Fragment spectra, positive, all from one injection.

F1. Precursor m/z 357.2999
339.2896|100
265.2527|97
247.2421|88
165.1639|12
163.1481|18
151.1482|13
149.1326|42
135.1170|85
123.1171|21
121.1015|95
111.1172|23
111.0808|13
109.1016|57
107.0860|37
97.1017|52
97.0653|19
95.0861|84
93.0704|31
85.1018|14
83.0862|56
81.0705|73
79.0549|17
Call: C21H40O4, seen as [M+H]+: MG 18:1. The chain is known only by its carbons and double bonds. RT 10.3 min.
Annotated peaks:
81.0705: C6H9+
83.0862: C6H11+
85.1018: C6H13+
93.0704: C7H9+
95.0861: C7H11+
97.0653: C6H9O+
97.1017: C7H13+
107.0860: C8H11+
109.1016: C8H13+
111.0808: C7H11O+
111.1172: C8H15+
121.1015: C9H13+
123.1171: C9H15+
135.1170: C10H15+
149.1326: C11H17+
151.1482: C11H19+
163.1481: C12H19+ (C9H22O4 lost)
165.1639: C12H21+ (C9H20O4 lost)
247.2421: C18H31+ (C3H10O4 lost)
265.2527: C18H33O+ (C3H8O3 lost)
339.2896: C21H39O3+ (H2O lost)

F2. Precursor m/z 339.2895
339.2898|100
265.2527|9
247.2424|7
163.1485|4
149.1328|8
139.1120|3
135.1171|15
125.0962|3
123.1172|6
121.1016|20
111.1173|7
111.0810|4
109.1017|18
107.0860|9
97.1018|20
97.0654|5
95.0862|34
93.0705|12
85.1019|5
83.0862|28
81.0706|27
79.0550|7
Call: Ion formula C21H39O3+; adduct and structure open. Likely class: Glycerolipids. (p = 1.00). RT 10.3 min.
Annotated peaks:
79.0550: C6H7+
81.0706: C6H9+
83.0862: C6H11+
85.1019: C6H13+
93.0705: C7H9+
95.0862: C7H11+
97.0654: C6H9O+
97.1018: C7H13+
107.0860: C8H11+
109.1017: C8H13+
111.0810: C7H11O+
111.1173: C8H15+
121.1016: C9H13+
123.1172: C9H15+
125.0962: C8H13O+
135.1171: C10H15+
139.1120: C9H15O+
149.1328: C11H17+ (C10H22O3 lost)
163.1485: C12H19+ (C9H20O3 lost)
247.2424: C18H31+ (C3H8O3 lost)
265.2527: C18H33O+ (C3H6O2 lost)
339.2898: precursor

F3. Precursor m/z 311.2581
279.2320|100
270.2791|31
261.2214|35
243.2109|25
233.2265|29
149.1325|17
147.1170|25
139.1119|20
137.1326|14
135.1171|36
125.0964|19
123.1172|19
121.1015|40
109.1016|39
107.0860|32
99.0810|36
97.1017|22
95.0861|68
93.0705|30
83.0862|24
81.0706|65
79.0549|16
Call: Ion formula C19H35O3+; adduct and structure open. (p = 1.00). RT 10.3 min.
Annotated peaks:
79.0549: C6H7+
81.0706: C6H9+
83.0862: C6H11+
93.0705: C7H9+
95.0861: C7H11+
97.1017: C7H13+
99.0810: C6H11O+
107.0860: C8H11+
109.1016: C8H13+
121.1015: C9H13+ (C10H22O3 lost)
123.1172: C9H15+ (C10H20O3 lost)
125.0964: C8H13O+ (C11H22O2 lost)
135.1171: C10H15+ (C9H20O3 lost)
137.1326: C10H17+ (C9H18O3 lost)
139.1119: C9H15O+ (C10H20O2 lost)
147.1170: C11H15+ (C8H20O3 lost)
149.1325: C11H17+ (C8H18O3 lost)
233.2265: C17H29+ (C2H6O3 lost)
243.2109: C18H27+ (CH8O3 lost)
261.2214: C18H29O+ (CH6O2 lost)
279.2320: C18H31O2+ (CH4O lost)

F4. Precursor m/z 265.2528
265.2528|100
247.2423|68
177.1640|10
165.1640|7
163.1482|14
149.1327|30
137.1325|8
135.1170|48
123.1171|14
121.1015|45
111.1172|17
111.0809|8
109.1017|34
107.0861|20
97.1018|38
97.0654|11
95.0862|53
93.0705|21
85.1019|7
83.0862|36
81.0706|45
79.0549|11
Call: Ion formula C18H33O+; adduct and structure open. Likely class: Fatty Acyls. (p = 1.00). RT 10.4 min.
Annotated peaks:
79.0549: C6H7+ (C12H26O lost)
81.0706: C6H9+ (C12H24O lost)
83.0862: C6H11+ (C12H22O lost)
85.1019: C6H13+ (C12H20O lost)
93.0705: C7H9+ (C11H24O lost)
95.0862: C7H11+ (C11H22O lost)
97.0654: C6H9O+ (C12H24 lost)
97.1018: C7H13+ (C11H20O lost)
107.0861: C8H11+ (C10H22O lost)
109.1017: C8H13+ (C10H20O lost)
111.0809: C7H11O+ (C11H22 lost)
111.1172: C8H15+ (C10H18O lost)
121.1015: C9H13+ (C9H20O lost)
123.1171: C9H15+ (C9H18O lost)
135.1170: C10H15+ (C8H18O lost)
137.1325: C10H17+ (C8H16O lost)
149.1327: C11H17+ (C7H16O lost)
163.1482: C12H19+ (C6H14O lost)
165.1640: C12H21+ (C6H12O lost)
177.1640: C13H21+ (C5H12O lost)
247.2423: C18H31+ (H2O lost)
265.2528: precursor

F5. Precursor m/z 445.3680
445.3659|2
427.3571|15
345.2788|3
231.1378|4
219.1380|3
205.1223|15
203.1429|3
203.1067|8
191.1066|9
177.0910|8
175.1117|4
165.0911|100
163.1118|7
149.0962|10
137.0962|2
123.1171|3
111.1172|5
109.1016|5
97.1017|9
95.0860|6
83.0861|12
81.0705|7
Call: Ion formula C29H49O3+; adduct and structure open. (p = 1.00). RT 10.4 min.
Annotated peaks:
81.0705: C6H9+
83.0861: C6H11+
95.0860: C7H11+
97.1017: C7H13+
109.1016: C8H13+
111.1172: C8H15+
149.0962: C10H13O+
163.1118: C11H15O+
165.0911: C10H13O2+
177.0910: C11H13O2+
191.1066: C12H15O2+
203.1067: C13H15O2+
205.1223: C13H17O2+
427.3571: C29H47O2+ (H2O lost)
445.3659: precursor

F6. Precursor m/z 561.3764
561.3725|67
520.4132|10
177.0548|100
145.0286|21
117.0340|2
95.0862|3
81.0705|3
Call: No confident match or formula. RT 10.4 min.

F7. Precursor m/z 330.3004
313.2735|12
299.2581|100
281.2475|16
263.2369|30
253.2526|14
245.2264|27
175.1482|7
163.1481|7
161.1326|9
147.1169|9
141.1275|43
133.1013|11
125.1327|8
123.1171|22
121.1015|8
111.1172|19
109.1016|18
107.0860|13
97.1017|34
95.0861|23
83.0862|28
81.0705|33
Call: Ion formula C19H40NO3+; adduct and structure open. Likely class: Fatty Acyls. (p = 0.98). RT 10.4 min.
Annotated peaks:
81.0705: C6H9+
83.0862: C6H11+
95.0861: C7H11+
97.1017: C7H13+
107.0860: C8H11+
109.1016: C8H13+
111.1172: C8H15+
121.1015: C9H13+
123.1171: C9H15+
125.1327: C9H17+
133.1013: C10H13+ (C9H27NO3 lost)
141.1275: C9H17O+ (C10H23NO2 lost)
147.1169: C11H15+ (C8H25NO3 lost)
161.1326: C12H17+ (C7H23NO3 lost)
163.1481: C12H19+ (C7H21NO3 lost)
175.1482: C13H19+ (C6H21NO3 lost)
245.2264: C18H29+ (CH11NO3 lost)
253.2526: C17H33O+ (C2H7NO2 lost)
263.2369: C18H31O+ (CH9NO2 lost)
281.2475: C18H33O2+ (CH7NO lost)
299.2581: C18H35O3+ (CH5N lost)
313.2735: C19H37O3+ (NH3 lost)

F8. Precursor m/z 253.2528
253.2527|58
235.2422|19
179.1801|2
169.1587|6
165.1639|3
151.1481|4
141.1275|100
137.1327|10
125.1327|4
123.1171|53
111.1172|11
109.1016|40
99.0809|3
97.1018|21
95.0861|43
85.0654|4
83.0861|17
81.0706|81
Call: Ion formula C17H33O+; adduct and structure open. (p = 1.00). RT 10.4 min.
Annotated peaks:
81.0706: C6H9+ (C11H24O lost)
83.0861: C6H11+ (C11H22O lost)
95.0861: C7H11+ (C10H22O lost)
97.1018: C7H13+ (C10H20O lost)
109.1016: C8H13+ (C9H20O lost)
111.1172: C8H15+ (C9H18O lost)
123.1171: C9H15+ (C8H18O lost)
137.1327: C10H17+ (C7H16O lost)
141.1275: C9H17O+ (C8H16 lost)
169.1587: C11H21O+ (C6H12 lost)
235.2422: C17H31+ (H2O lost)
253.2527: precursor

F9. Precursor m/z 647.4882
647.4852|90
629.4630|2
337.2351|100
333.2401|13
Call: No confident match or formula. RT 10.5 min.

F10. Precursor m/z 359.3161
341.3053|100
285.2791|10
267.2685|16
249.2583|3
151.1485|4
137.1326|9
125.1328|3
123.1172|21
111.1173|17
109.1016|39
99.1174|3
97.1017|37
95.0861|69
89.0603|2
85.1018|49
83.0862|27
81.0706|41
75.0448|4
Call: C21H42O4, [M+H]+: MG 18:0 or an isomer (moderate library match). The spectrum gives chain length, not branching or attachment site. RT 10.6 min.
Annotated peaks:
75.0448: C3H7O2+
81.0706: C6H9+
83.0862: C6H11+
85.1018: C6H13+
95.0861: C7H11+
97.1017: C7H13+
99.1174: C7H15+
109.1016: C8H13+
111.1173: C8H15+
123.1172: C9H15+
125.1328: C9H17+
137.1326: C10H17+
151.1485: C11H19+
249.2583: C18H33+ (C3H10O4 lost)
267.2685: C18H35O+ (C3H8O3 lost)
285.2791: C18H37O2+ (C3H6O2 lost)
341.3053: C21H41O3+ (H2O lost)

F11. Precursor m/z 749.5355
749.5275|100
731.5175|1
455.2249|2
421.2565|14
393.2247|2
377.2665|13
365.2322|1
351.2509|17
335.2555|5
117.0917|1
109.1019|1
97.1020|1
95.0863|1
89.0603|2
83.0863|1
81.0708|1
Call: Not annotated. RT 10.6 min.

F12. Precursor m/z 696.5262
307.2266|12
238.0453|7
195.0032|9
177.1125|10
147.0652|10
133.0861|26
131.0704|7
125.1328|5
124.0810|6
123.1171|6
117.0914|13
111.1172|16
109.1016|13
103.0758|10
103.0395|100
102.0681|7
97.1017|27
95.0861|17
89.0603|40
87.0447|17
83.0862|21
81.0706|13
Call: Ion C36H74NO11+, likely [M+NH4]+ of C36H70O11; structure open. Likely class: Carboxylic acids and derivatives. (p = 0.97). RT 10.6 min.
Annotated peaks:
81.0706: C6H9+
83.0862: C6H11+
87.0447: C4H7O2+
89.0603: C4H9O2+
95.0861: C7H11+
97.1017: C7H13+
103.0395: C4H7O3+
103.0758: C5H11O2+
109.1016: C8H13+
111.1172: C8H15+
117.0914: C6H13O2+
123.1171: C9H15+
125.1328: C9H17+
131.0704: C6H11O3+
133.0861: C6H13O3+
147.0652: C6H11O4+
177.1125: C8H17O4+
307.2266: C19H31O3+
Structure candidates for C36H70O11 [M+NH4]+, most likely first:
CCCCCCCCC=CCCCCCCCCOCCOCCOCCOCCOCCOCCOCCOCCOCC(=O)O (in silico) 17%
something else 83%

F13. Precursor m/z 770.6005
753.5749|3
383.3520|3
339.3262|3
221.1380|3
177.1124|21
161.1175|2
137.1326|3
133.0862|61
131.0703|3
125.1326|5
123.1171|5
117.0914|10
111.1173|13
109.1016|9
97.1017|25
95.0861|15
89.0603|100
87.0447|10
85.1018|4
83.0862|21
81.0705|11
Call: Ion C40H84NO12+, likely [M+NH4]+ of C40H80O12; structure open. (p = 0.98). RT 10.7 min.
Annotated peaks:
81.0705: C6H9+
83.0862: C6H11+
85.1018: C6H13+
87.0447: C4H7O2+
89.0603: C4H9O2+
95.0861: C7H11+
97.1017: C7H13+
109.1016: C8H13+
111.1173: C8H15+
117.0914: C6H13O2+
123.1171: C9H15+
125.1326: C9H17+
133.0862: C6H13O3+
177.1124: C8H17O4+
Structure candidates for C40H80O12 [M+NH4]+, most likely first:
CCCCCCCCC=CCCCCCCCCOCCOCCOCCOCCOCCOCCOCCOCCOCCOCCOCCO (in silico) 20%
something else 80%

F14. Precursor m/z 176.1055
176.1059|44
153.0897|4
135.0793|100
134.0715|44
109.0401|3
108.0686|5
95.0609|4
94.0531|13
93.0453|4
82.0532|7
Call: No annotation. RT 10.8 min.

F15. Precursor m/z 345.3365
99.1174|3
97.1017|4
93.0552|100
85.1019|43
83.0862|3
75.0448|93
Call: Tentative: MG O-18:0 (C21H44O3, [M+H]+). The spectrum gives chain length, not branching or attachment site. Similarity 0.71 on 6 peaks. RT 10.8 min.
Annotated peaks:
75.0448: C3H7O2+
83.0862: C6H11+
85.1019: C6H13+
93.0552: C3H9O3+
97.1017: C7H13+
99.1174: C7H15+

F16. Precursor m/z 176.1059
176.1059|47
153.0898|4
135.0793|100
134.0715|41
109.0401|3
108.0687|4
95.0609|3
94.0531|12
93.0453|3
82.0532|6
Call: No confident match or formula. RT 11.0 min.

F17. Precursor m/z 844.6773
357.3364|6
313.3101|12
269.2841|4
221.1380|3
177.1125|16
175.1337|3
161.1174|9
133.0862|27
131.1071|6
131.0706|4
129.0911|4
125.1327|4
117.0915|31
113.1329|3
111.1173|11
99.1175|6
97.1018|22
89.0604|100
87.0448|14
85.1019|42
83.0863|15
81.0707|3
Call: Ion C44H94NO13+, likely [M+NH4]+ of C44H90O13; structure open. Likely class: Organooxygen compounds. (p = 0.94). RT 11.1 min.
Annotated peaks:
83.0863: C6H11+
85.1019: C6H13+
87.0448: C4H7O2+
97.1018: C7H13+
99.1175: C7H15+
111.1173: C8H15+
117.0915: C6H13O2+
131.0706: C6H11O3+
131.1071: C7H15O2+
161.1174: C8H17O3+
313.3101: C20H41O2+
357.3364: C22H45O3+
Structure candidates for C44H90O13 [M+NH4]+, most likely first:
CCCCCCCCCCCCCCOCC(C)OCC(C)OCC(C)OCC(C)OCC(C)OCC(C)OCCOCCOCCOCCOCCOCCO 11%
something else 89%

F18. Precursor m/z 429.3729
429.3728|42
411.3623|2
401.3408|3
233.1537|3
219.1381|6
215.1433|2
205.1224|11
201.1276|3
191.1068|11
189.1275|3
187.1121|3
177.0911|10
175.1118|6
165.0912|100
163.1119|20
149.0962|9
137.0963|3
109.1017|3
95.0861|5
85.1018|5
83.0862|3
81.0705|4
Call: Ion formula C29H49O2+; adduct and structure open. (p = 0.99). RT 11.4 min.
Annotated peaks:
81.0705: C6H9+
85.1018: C6H13+
95.0861: C7H11+
149.0962: C10H13O+
163.1119: C11H15O+
165.0912: C10H13O2+
175.1118: C12H15O+
177.0911: C11H13O2+
191.1068: C12H15O2+
205.1224: C13H17O2+
219.1381: C14H19O2+
429.3728: precursor

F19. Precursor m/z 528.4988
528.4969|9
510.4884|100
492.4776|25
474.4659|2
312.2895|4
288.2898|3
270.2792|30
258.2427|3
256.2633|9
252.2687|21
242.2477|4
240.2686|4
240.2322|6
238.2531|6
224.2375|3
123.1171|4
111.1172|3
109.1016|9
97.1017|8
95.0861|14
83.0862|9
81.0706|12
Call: Ion C32H66NO4+, likely [M+H]+ of C32H65NO4; structure open. Likely class: Sphingolipids. (p = 0.98). RT 11.4 min.
Annotated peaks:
81.0706: C6H9+
83.0862: C6H11+
95.0861: C7H11+
97.1017: C7H13+
109.1016: C8H13+
238.2531: C16H32N+
240.2322: C15H30NO+
240.2686: C16H34N+
242.2477: C15H32NO+
252.2687: C17H34N+
256.2633: C16H34NO+
270.2792: C17H36NO+
312.2895: C19H38NO2+
492.4776: C32H62NO2+ (2 H2O lost)
510.4884: C32H64NO3+ (H2O lost)
528.4969: precursor

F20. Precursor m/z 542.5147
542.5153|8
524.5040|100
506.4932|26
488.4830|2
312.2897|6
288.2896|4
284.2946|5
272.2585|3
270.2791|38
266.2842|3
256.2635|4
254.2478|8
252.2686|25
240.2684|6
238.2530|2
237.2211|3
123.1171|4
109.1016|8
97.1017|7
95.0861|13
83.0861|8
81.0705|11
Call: Ion C33H68NO4+, likely [M+H]+ of C33H67NO4; structure open. Likely class: Sphingolipids. (p = 0.99). RT 11.7 min.
Annotated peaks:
81.0705: C6H9+
83.0861: C6H11+
95.0861: C7H11+
97.1017: C7H13+
109.1016: C8H13+
240.2684: C16H34N+
252.2686: C17H34N+
254.2478: C16H32NO+
256.2635: C16H34NO+
270.2791: C17H36NO+
284.2946: C18H38NO+
288.2896: C17H38NO2+
312.2897: C19H38NO2+
506.4932: C33H64NO2+ (2 H2O lost)
524.5040: C33H66NO3+ (H2O lost)
542.5153: precursor

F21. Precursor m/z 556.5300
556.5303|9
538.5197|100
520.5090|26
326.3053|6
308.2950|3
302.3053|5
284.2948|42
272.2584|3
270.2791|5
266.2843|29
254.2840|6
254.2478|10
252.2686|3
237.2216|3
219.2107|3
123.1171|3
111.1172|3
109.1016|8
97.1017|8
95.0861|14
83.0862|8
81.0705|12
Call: Lipid Cer 34:0;O3 (C34H69NO4, [M+H]+); chains and positions are not fixed. (p = 0.91). RT 12.1 min.
Annotated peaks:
81.0705: C6H9+
83.0862: C6H11+
95.0861: C7H11+
97.1017: C7H13+
109.1016: C8H13+
254.2478: C16H32NO+
254.2840: C17H36N+
266.2843: C18H36N+
270.2791: C17H36NO+
284.2948: C18H38NO+
302.3053: C18H40NO2+
326.3053: C20H40NO2+
520.5090: C34H66NO2+ (2 H2O lost)
538.5197: C34H68NO3+ (H2O lost)
556.5303: precursor

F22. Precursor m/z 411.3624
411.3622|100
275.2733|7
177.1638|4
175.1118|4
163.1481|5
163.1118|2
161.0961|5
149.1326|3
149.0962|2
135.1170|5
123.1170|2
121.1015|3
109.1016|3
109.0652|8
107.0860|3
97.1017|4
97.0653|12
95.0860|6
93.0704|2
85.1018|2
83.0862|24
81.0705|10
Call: Ion C29H47O+, likely [M+H]+ of C29H46O; structure open. Likely class: Steroids and steroid derivatives. (p = 0.93). RT 12.2 min.
Annotated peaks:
81.0705: C6H9+
83.0862: C6H11+
85.1018: C6H13+
93.0704: C7H9+
95.0860: C7H11+
97.0653: C6H9O+
97.1017: C7H13+
107.0860: C8H11+
109.0652: C7H9O+
109.1016: C8H13+
121.1015: C9H13+
123.1170: C9H15+
135.1170: C10H15+
149.0962: C10H13O+
149.1326: C11H17+
161.0961: C11H13O+
163.1118: C11H15O+
163.1481: C12H19+
175.1118: C12H15O+
177.1638: C13H21+
275.2733: C20H35+ (C9H12O lost)
411.3622: precursor
Structure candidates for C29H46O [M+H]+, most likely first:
Stigmasta-4,22-dien-3-one, CCC(C=CC(C)C1CCC2C3CCC4=CC(=O)CCC4(C)C3CCC12C)C(C)C 49%
something else 51%

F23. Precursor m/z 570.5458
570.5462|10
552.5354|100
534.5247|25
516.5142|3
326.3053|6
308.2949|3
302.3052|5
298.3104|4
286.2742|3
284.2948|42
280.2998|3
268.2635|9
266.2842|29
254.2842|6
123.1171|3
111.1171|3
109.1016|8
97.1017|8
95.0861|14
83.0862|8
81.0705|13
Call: Ion C35H72NO4+, likely [M+H]+ of C35H71NO4; structure open. Likely class: Sphingolipids. (p = 0.99). RT 12.5 min.
Annotated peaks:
81.0705: C6H9+
83.0862: C6H11+
95.0861: C7H11+
97.1017: C7H13+
109.1016: C8H13+
254.2842: C17H36N+
266.2842: C18H36N+
268.2635: C17H34NO+
284.2948: C18H38NO+
302.3052: C18H40NO2+
326.3053: C20H40NO2+
534.5247: C35H68NO2+ (2 H2O lost)
552.5354: C35H70NO3+ (H2O lost)
570.5462: precursor

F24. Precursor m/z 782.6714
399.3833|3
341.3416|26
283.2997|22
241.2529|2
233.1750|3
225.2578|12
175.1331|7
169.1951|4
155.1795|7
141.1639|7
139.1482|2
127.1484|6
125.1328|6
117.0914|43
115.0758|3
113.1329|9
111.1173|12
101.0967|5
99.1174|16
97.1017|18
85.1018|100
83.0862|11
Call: Ion C43H92NO10+, likely [M+NH4]+ of C43H88O10; structure open. Likely class: Organooxygen compounds. (p = 0.90). RT 13.3 min.
Annotated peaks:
83.0862: C6H11+
85.1018: C6H13+
97.1017: C7H13+
99.1174: C7H15+
101.0967: C6H13O+
111.1173: C8H15+
113.1329: C8H17+
117.0914: C6H13O2+
125.1328: C9H17+
127.1484: C9H19+
141.1639: C10H21+
155.1795: C11H23+
169.1951: C12H25+
175.1331: C9H19O3+
225.2578: C16H33+
283.2997: C19H39O+
341.3416: C22H45O2+
Structure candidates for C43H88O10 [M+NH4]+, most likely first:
CCCCCCCCCCCCCCCCOCC(C)OCC(C)OCC(C)OCC(C)OCC(C)OCC(C)OCC(C)OCC(C)OCC(C)O (in silico) 19%
something else 81%

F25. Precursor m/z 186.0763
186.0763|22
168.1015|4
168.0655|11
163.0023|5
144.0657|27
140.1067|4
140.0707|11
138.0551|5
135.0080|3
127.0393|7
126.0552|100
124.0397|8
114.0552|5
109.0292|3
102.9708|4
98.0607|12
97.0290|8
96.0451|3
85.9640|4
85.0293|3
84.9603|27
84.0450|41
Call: Ion formula C8H12NO4+; adduct and structure open. (p = 1.00). RT 14.1 min.
Annotated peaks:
84.0450: C4H6NO+ (C4H6O3 lost)
97.0290: C5H5O2+ (C3H7NO2 lost)
98.0607: C5H8NO+ (C3H4O3 lost)
114.0552: C5H8NO2+ (C3H4O2 lost)
124.0397: C6H6NO2+ (C2H6O2 lost)
126.0552: C6H8NO2+ (C2H4O2 lost)
127.0393: C6H7O3+ (C2H5NO lost)
138.0551: C7H8NO2+ (CH4O2 lost)
140.0707: C7H10NO2+ (CH2O2 lost)
144.0657: C6H10NO3+ (C2H2O lost)
168.0655: C8H10NO3+ (H2O lost)
186.0763: precursor
Structure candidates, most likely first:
CC(=O)NC1C2OCC(O2)C(O)C1O as [M+H-H2O]+ 6%
N-acetylglucosamine, CC(=O)NC1C(O)OC(CO)C(O)C1O as [M+H-2H2O]+ 5%
CC(=O)NC1=CC(O)C(CO)OC1O as [M+H-H2O]+ 3%
something else 86%

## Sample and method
Organism or sample type: Mus musculus
Instrument: Q Exactive
Study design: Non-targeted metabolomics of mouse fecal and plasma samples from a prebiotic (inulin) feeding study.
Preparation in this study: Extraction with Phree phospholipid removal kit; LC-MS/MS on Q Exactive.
Treatment: inulin prebiotic
Extract: Phree phospholipid removal kit
Material: feces
Title: Plasma and Fecal Samples
MassIVE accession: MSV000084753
